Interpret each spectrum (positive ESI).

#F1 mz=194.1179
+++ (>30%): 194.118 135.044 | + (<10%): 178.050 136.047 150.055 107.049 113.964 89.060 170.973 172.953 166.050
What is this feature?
Composition C11H16NO2+; not identified further. (p = 0.99). RT = 1.3 min.
Peak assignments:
  194.118 precursor
  150.055 C8H8NO2+ (loss of C3H8)
  135.044 C8H7O2+ (loss of C3H9N)
  107.049 C7H7O+ (loss of C4H9NO)

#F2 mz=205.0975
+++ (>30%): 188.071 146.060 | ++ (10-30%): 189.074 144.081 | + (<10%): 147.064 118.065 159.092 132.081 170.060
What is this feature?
[M+H]+ of Tryptophan (C11H12N2O2); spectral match. NC(Cc1c[nH]c2ccccc12)C(=O)O The spectrum does not separate it from O=C(O)CNCc1c[nH]c2ccccc12. RT = 1.1 min.
Peak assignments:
  188.071 C11H10NO2+ (loss of NH3)
  170.060 C11H8NO+ (loss of H2O + NH3)
  159.092 C10H11N2+ (loss of CH2O2)
  146.060 C9H8NO+ (loss of C2H5NO)
  144.081 C10H10N+ (loss of CH3NO2)
  132.081 C9H10N+ (loss of C2H3NO2)
  118.065 C8H8N+ (loss of C3H5NO2)

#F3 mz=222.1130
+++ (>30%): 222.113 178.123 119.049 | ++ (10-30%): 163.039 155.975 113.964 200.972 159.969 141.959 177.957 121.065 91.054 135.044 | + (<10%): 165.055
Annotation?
Composition C12H16NO3+; not identified further. (p = 0.96). RT = 1.2 min.
Peak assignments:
  222.113 precursor
  178.123 C11H16NO+ (loss of CO2)
  165.055 C9H9O3+ (loss of C3H7N)
  163.039 C9H7O3+ (loss of C3H9N)
  135.044 C8H7O2+ (loss of C4H9NO)
  121.065 C8H9O+
  119.049 C8H7O+
  91.054 C7H7+

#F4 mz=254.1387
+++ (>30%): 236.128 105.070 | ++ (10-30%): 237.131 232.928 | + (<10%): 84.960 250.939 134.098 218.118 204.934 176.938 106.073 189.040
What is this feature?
Ion C13H20NO4+, likely [M+H]+ of C13H19NO4; structure open. (p = 0.91). RT = 0.9 min.
Peak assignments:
  236.128 C13H18NO3+ (loss of H2O)
  218.118 C13H16NO2+ (loss of 2 H2O)
  105.070 C8H9+

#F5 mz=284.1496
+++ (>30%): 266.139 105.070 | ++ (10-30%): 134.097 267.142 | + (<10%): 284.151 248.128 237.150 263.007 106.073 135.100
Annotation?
Ion C14H22NO5+, likely [M+H]+ of C14H21NO5; structure open. (p = 0.99). RT = 0.7 min.
Peak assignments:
  284.151 precursor
  266.139 C14H20NO4+ (loss of H2O)
  248.128 C14H18NO3+ (loss of 2 H2O)
  134.097 C9H12N+
  105.070 C8H9+
Possible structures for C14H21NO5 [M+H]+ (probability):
  14% 3,4,5,6-tetrahydroxy-2-(2-phenylethylamino)hexanal, O=CC(NCCc1ccccc1)C(O)C(O)C(O)CO
  5% OCC1OC(O)(CNCCc2ccccc2)C(O)C1O (in silico)
  5% OC1COC(O)(CNCCc2ccccc2)C(O)C1O (in silico)
  3% OCC1(O)OC(CNCCc2ccccc2)C(O)C1O
  73% not listed

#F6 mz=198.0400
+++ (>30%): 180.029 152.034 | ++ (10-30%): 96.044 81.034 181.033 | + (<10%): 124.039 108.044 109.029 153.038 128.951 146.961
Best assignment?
Composition C8H8NO5+; not identified further. (p = 1.00). RT = 0.8 min.
Peak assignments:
  180.029 C8H6NO4+ (loss of H2O)
  152.034 C7H6NO3+ (loss of CH2O2)
  124.039 C6H6NO2+ (loss of C2H2O3)
  109.029 C6H5O2+ (loss of C2H3NO3)
  108.044 C6H6NO+ (loss of C2H2O4)
  96.044 C5H6NO+
  81.034 C5H5O+

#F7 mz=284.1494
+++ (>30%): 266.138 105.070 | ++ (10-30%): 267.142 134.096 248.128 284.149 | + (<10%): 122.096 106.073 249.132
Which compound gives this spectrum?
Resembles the [M+H]+ spectrum of a known compound (OCC(O)C(O)C(O)C(CO)NCCc1ccccc1, m/z 286.1649); the precursor differs by -H2. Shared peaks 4, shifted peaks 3. Formula C14H21NO5, [M+H]+. Reads as two fewer hydrogens (one more ring or double bond). The scaffold is a hypothesis. RT = 1.0 min.
Peak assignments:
  284.149 precursor
  266.138 C14H20NO4+ (loss of H2O)
  248.128 C14H18NO3+ (loss of 2 H2O)
  134.096 C9H12N+
  122.096 C8H12N+
  105.070 C8H9+

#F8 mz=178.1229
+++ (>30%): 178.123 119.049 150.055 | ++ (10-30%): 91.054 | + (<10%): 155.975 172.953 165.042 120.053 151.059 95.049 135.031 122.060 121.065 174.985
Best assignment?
Composition C11H16NO+; not identified further. (p = 0.99). RT = 0.5 min.
Peak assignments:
  178.123 precursor
  122.060 C7H8NO+ (loss of C4H8)
  121.065 C8H9O+ (loss of C3H7N)
  119.049 C8H7O+ (loss of C3H9N)
  95.049 C6H7O+ (loss of C5H9N)
  91.054 C7H7+ (loss of C4H9NO)
Possible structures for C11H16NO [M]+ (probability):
  10% [(E)-2-(4-hydroxyphenyl)ethenyl]-trimethylazanium, C[N+](C)(C)C=Cc1ccc(O)cc1
  4% trimethyl(phenacyl)azanium, C[N+](C)(C)CC(=O)c1ccccc1
  86% not listed

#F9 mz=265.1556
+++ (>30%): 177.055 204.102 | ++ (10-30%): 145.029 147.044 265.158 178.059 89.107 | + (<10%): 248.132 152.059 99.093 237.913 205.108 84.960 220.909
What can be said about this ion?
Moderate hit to Feruloylputrescine, COc1cc(C=CC(=O)NCCCCN)ccc1O; C14H20N2O3 as [M+H]+. The formula is firmer than the structure. RT = 1.1 min.
Peak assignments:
  177.055 C10H9O3+ (loss of C4H12N2)
  147.044 C9H7O2+
  145.029 C9H5O2+
  89.107 C4H13N2+

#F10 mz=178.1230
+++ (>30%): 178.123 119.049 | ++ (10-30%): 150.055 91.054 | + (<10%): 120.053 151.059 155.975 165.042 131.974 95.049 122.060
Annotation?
Composition C11H16NO+; not identified further. (p = 0.96). RT = 1.2 min.
Peak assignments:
  178.123 precursor
  119.049 C8H7O+ (loss of C3H9N)
  91.054 C7H7+ (loss of C4H9NO)

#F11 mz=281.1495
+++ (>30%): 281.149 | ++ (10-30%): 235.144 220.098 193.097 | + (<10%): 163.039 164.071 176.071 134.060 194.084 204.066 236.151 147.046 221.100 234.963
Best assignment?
Ion formula probably C14H21N2O4+. (p = 0.65). RT = 0.8 min.
Peak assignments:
  281.149 precursor
  236.151 C13H20N2O2+•
  235.144 C13H19N2O2+ (loss of CH2O2)
  220.098 C12H14NO3+ (loss of C2H7NO)
  204.066 C11H10NO3+ (loss of C3H11NO)
  194.084 C13H10N2+•
  193.097 C10H13N2O2+ (loss of C4H8O2)
  176.071 C10H10NO2+
  164.071 C9H10NO2+
  163.039 C9H7O3+
  134.060 C8H8NO+
Possible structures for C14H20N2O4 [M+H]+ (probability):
  18% CC(C)NCC(=O)NC(Cc1ccc(O)cc1)C(=O)O
  82% not listed

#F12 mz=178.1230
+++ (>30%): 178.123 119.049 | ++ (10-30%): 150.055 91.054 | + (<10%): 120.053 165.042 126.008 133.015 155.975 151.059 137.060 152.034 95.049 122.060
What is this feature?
Composition C11H16NO+; not identified further. (p = 0.96). RT = 0.6 min.
Peak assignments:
  178.123 precursor
  122.060 C7H8NO+ (loss of C4H8)
  119.049 C8H7O+ (loss of C3H9N)
  95.049 C6H7O+ (loss of C5H9N)
  91.054 C7H7+ (loss of C4H9NO)

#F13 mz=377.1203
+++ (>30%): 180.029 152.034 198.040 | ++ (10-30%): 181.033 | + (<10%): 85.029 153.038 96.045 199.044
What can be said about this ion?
Ion C14H21N2O10+, likely [M+NH4]+ of C14H17NO10; structure open. (p = 0.91). RT = 0.7 min.
Peak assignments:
  198.040 C8H8NO5+
  180.029 C8H6NO4+
  152.034 C7H6NO3+
  85.029 C4H5O2+
Possible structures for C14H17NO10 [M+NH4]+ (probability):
  38% TRIBOA-glucoside, O=C1C(OC2OC(CO)C(O)C(O)C2O)Oc2cc(O)ccc2N1O
  3% Triglochinin, N#CC(OC1OC(CO)C(O)C(O)C1O)=C(C=CC(=O)O)CC(=O)O
  59% not listed

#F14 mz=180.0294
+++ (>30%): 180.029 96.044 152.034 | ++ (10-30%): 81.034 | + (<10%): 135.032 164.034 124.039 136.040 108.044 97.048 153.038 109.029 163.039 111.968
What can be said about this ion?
Composition C8H6NO4+; not identified further. (p = 0.99). RT = 0.8 min.
Peak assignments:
  180.029 precursor
  152.034 C7H6NO3+ (loss of CO)
  136.040 C7H6NO2+ (loss of CO2)
  135.032 C7H5NO2+•
  124.039 C6H6NO2+ (loss of C2O2)
  109.029 C6H5O2+ (loss of C2HNO2)
  108.044 C6H6NO+ (loss of C2O3)
  96.044 C5H6NO+ (loss of C3O3)
  81.034 C5H5O+ (loss of C3HNO3)
Possible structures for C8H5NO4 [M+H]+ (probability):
  28% 7-hydroxy-4H-1,4-benzoxazine-2,3-dione, O=c1[nH]c2ccc(O)cc2oc1=O
  72% not listed

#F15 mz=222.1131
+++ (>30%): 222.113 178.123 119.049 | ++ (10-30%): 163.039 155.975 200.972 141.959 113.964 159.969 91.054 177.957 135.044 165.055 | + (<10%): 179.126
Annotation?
Composition C12H16NO3+; not identified further. (p = 0.96). RT = 1.3 min.
Peak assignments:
  222.113 precursor
  178.123 C11H16NO+ (loss of CO2)
  165.055 C9H9O3+ (loss of C3H7N)
  163.039 C9H7O3+ (loss of C3H9N)
  135.044 C8H7O2+ (loss of C4H9NO)
  119.049 C8H7O+
  91.054 C7H7+

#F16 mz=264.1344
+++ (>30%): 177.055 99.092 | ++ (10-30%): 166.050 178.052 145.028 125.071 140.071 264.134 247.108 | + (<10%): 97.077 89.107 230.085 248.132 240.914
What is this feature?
Ion C13H18N3O3+, likely [M+H]+ of C13H17N3O3; structure open. (p = 0.77). RT = 1.0 min.
Peak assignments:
  264.134 precursor
  247.108 C13H15N2O3+ (loss of NH3)
  177.055 C10H9O3+ (loss of C3H9N3)
  166.050 C8H8NO3+ (loss of C5H10N2)
  145.028 C9H5O2+
  140.071 C7H10NO2+
  125.071 C6H9N2O+
  99.092 C5H11N2+
  97.077 C5H9N2+
  89.107 C4H13N2+

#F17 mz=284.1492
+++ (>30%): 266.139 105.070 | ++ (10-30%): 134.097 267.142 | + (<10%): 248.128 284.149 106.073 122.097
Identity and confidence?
Level 3: related to the [M+H]+ ion of a known compound, OCC(O)C(O)C(O)C(CO)NCCc1ccccc1, with -H2 (-2.0157 Da). 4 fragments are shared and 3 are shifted. Ion C14H22NO5+, neutral C14H21NO5. Likely change: two fewer hydrogens (one more ring or double bond). The link is tentative. RT = 0.8 min.
Peak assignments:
  284.149 precursor
  266.139 C14H20NO4+ (loss of H2O)
  248.128 C14H18NO3+ (loss of 2 H2O)
  134.097 C9H12N+
  122.097 C8H12N+
  105.070 C8H9+

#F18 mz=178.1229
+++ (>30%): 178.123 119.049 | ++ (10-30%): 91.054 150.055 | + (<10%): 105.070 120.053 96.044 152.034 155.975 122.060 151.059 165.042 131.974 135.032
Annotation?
Composition C11H16NO+; not identified further. (p = 0.96). RT = 1.1 min.
Peak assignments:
  178.123 precursor
  122.060 C7H8NO+ (loss of C4H8)
  119.049 C8H7O+ (loss of C3H9N)
  105.070 C8H9+ (loss of C3H7NO)
  96.044 C5H6NO+ (loss of C6H10)
  91.054 C7H7+ (loss of C4H9NO)

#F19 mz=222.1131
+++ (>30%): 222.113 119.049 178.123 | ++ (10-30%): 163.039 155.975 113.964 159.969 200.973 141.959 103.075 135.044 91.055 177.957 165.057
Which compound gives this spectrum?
Composition C12H16NO3+; not identified further. (p = 0.96). RT = 1.4 min.
Peak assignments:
  222.113 precursor
  178.123 C11H16NO+ (loss of CO2)
  163.039 C9H7O3+ (loss of C3H9N)
  135.044 C8H7O2+ (loss of C4H9NO)
  119.049 C8H7O+
  103.075 C5H11O2+
  91.055 C7H7+

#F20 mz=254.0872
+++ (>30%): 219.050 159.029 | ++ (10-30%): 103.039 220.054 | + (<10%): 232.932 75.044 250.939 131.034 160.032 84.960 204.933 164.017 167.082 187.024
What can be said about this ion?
Ion C8H16NO8+, likely [M+NH4]+ of C8H12O8; structure open. (p = 0.96). RT = 0.6 min.
Peak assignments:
  219.050 C8H11O7+ (loss of H2O + NH3)
  159.029 C6H7O5+ (loss of C2H9NO3)
  131.034 C5H7O4+
  103.039 C4H7O3+
  75.044 C3H7O2+
Possible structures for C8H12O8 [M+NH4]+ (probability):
  13% COC(=O)C(O)C(O)(C(=O)OC)C(=O)OC (in silico)
  9% COC(=O)C(O)C(O)(CC(=O)O)C(=O)OC
  78% not listed

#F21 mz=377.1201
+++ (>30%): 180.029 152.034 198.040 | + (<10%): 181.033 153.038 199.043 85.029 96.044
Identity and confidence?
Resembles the [M+NH4]+ spectrum of HMBOA + O-Hex (COc1ccc2c(c1)OC(OC1OC(CO)C(O)C(O)C1O)C(=O)N2, m/z 375.1398); the precursor differs by +O -CH2. (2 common, 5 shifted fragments) Ion C14H21N2O10+, neutral C14H17NO10. The scaffold is a hypothesis. RT = 0.8 min.
Peak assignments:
  198.040 C8H8NO5+
  180.029 C8H6NO4+
  152.034 C7H6NO3+
  85.029 C4H5O2+

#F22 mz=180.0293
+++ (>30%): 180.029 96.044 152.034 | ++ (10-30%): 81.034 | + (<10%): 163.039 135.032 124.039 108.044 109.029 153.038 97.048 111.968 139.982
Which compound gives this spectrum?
Composition C8H6NO4+; not identified further. (p = 0.99). RT = 0.9 min.
Peak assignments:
  180.029 precursor
  152.034 C7H6NO3+ (loss of CO)
  135.032 C7H5NO2+•
  124.039 C6H6NO2+ (loss of C2O2)
  109.029 C6H5O2+ (loss of C2HNO2)
  108.044 C6H6NO+ (loss of C2O3)
  96.044 C5H6NO+ (loss of C3O3)
  81.034 C5H5O+ (loss of C3HNO3)
Possible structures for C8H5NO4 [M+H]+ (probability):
  28% 7-hydroxy-4H-1,4-benzoxazine-2,3-dione, O=c1[nH]c2ccc(O)cc2oc1=O
  72% not listed

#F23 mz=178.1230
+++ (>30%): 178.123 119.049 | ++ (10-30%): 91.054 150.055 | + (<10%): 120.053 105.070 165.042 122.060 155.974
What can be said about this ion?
Composition C11H16NO+; not identified further. (p = 0.96). RT = 1.3 min.
Peak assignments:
  178.123 precursor
  119.049 C8H7O+ (loss of C3H9N)
  91.054 C7H7+ (loss of C4H9NO)

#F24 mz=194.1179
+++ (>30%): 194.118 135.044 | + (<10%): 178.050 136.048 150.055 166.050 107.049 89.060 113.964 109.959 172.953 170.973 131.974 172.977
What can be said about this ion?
Composition C11H16NO2+; not identified further. (p = 0.99). RT = 1.2 min.
Peak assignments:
  194.118 precursor
  150.055 C8H8NO2+ (loss of C3H8)
  135.044 C8H7O2+ (loss of C3H9N)
  107.049 C7H7O+ (loss of C4H9NO)

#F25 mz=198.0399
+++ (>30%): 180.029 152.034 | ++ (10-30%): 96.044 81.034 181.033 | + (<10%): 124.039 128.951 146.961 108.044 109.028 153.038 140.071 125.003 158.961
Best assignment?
Ion C8H8NO5+, likely [M+H]+ of C8H7NO5; structure open. (p = 0.94). RT = 0.9 min.
Peak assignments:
  180.029 C8H6NO4+ (loss of H2O)
  152.034 C7H6NO3+ (loss of CH2O2)
  124.039 C6H6NO2+ (loss of C2H2O3)
  109.028 C6H5O2+ (loss of C2H3NO3)
  108.044 C6H6NO+ (loss of C2H2O4)
  96.044 C5H6NO+
  81.034 C5H5O+
Possible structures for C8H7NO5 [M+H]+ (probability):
  20% TRIBOA, O=C1C(O)Oc2cc(O)ccc2N1O
  80% not listed

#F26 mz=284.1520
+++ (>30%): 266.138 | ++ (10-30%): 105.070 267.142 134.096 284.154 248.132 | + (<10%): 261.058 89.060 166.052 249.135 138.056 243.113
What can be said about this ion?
Ion C14H22NO5+, likely [M+H]+ of C14H21NO5; structure open. (p = 0.97). RT = 1.1 min.
Peak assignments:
  266.138 C14H20NO4+ (loss of H2O)
  134.096 C9H12N+
  105.070 C8H9+
  89.060 C4H9O2+
Possible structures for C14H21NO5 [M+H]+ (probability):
  14% 3,4,5,6-tetrahydroxy-2-(2-phenylethylamino)hexanal, O=CC(NCCc1ccccc1)C(O)C(O)C(O)CO
  5% OCC1OC(O)(CNCCc2ccccc2)C(O)C1O (in silico)
  5% OC1COC(O)(CNCCc2ccccc2)C(O)C1O (in silico)
  3% OCC1(O)OC(CNCCc2ccccc2)C(O)C1O
  73% not listed

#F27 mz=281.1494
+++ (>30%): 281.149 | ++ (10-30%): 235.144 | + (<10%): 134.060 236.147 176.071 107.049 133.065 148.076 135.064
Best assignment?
Ion formula probably C14H21N2O4+. (p = 0.90). RT = 0.7 min.
Peak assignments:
  281.149 precursor
  235.144 C13H19N2O2+ (loss of CH2O2)
  176.071 C10H10NO2+
  148.076 C9H10NO+
  134.060 C8H8NO+
  133.065 C9H9O+
  107.049 C7H7O+
Possible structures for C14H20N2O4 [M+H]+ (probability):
  17% CCC(C)C(N=Cc1c(CO)cnc(C)c1O)C(=O)O
  3% Val-Tyr, CC(C)C(N)C(=O)NC(Cc1ccc(O)cc1)C(=O)O
  80% not listed

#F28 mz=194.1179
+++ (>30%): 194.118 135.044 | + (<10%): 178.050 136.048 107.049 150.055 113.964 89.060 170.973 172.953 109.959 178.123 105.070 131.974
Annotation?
Composition C11H16NO2+; not identified further. (p = 0.99). RT = 1.3 min.
Peak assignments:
  194.118 precursor
  150.055 C8H8NO2+ (loss of C3H8)
  135.044 C8H7O2+ (loss of C3H9N)
  107.049 C7H7O+ (loss of C4H9NO)

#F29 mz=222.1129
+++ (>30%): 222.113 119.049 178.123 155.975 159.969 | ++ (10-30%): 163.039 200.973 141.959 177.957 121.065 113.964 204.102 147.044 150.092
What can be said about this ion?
Composition C12H16NO3+; not identified further. (p = 0.96). RT = 1.1 min.
Peak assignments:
  222.113 precursor
  204.102 C12H14NO2+ (loss of H2O)
  178.123 C11H16NO+ (loss of CO2)
  163.039 C9H7O3+ (loss of C3H9N)
  150.092 C9H12NO+ (loss of C3H4O2)
  147.044 C9H7O2+ (loss of C3H9NO)
  121.065 C8H9O+
  119.049 C8H7O+

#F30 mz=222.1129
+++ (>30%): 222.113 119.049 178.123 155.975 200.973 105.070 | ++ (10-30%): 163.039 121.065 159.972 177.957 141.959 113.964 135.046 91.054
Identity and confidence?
Composition C12H16NO3+; not identified further. (p = 0.96). RT = 0.8 min.
Peak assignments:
  222.113 precursor
  178.123 C11H16NO+ (loss of CO2)
  163.039 C9H7O3+ (loss of C3H9N)
  121.065 C8H9O+
  119.049 C8H7O+
  105.070 C8H9+
  91.054 C7H7+

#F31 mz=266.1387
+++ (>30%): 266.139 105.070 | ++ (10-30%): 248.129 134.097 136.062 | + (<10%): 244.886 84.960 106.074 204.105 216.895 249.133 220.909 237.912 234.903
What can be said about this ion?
Composition C14H20NO4+; not identified further. (p = 0.99). RT = 0.9 min.
Peak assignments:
  266.139 precursor
  248.129 C14H18NO3+ (loss of H2O)
  134.097 C9H12N+
  105.070 C8H9+

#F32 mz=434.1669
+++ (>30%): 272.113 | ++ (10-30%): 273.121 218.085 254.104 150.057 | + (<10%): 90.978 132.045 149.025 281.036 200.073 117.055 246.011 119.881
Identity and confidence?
Ion C18H28NO11+, likely [M+H]+ of C18H27NO11; structure open. (p = 0.96). RT = 1.2 min.
Peak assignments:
  273.121 C12H19NO6+•
  272.113 C12H18NO6+
  254.104 C12H16NO5+
  246.011 C4H8NO11+
  132.045 C8H6NO+
  117.055 C5H9O3+
Possible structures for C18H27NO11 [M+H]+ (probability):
  11% O=C(O)c1ccccc1NCC(O)C(OC1OC(CO)C(O)C(O)C1O)C(O)CO (in silico)
  6% O=C(O)c1ccccc1NCC(O)C(O)C(O)COC1OC(CO)C(O)C(O)C1O (in silico)
  3% O=C(O)c1ccccc1NCC(O)C(O)C(CO)OC1OC(CO)C(O)C(O)C1O (in silico)
  80% not listed

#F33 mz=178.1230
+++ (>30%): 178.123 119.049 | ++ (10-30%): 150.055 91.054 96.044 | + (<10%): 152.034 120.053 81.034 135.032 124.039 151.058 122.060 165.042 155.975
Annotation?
Composition C11H16NO+; not identified further. May be an in-source fragment. (p = 0.96). RT = 1.0 min.
Peak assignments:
  178.123 precursor
  122.060 C7H8NO+ (loss of C4H8)
  119.049 C8H7O+ (loss of C3H9N)
  96.044 C5H6NO+ (loss of C6H10)
  91.054 C7H7+ (loss of C4H9NO)
  81.034 C5H5O+ (loss of C6H11N)

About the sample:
Source: Zea mays
Instrument: Q-Exactive
Preparation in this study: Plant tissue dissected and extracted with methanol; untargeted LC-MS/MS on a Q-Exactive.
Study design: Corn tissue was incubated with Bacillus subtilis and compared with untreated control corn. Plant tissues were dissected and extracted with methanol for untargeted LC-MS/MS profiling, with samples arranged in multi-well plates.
Sample: treatment: untreated control; material: corn plant tissue; extract: methanol
Data set: Corn-Bacillus Interaction V
Repository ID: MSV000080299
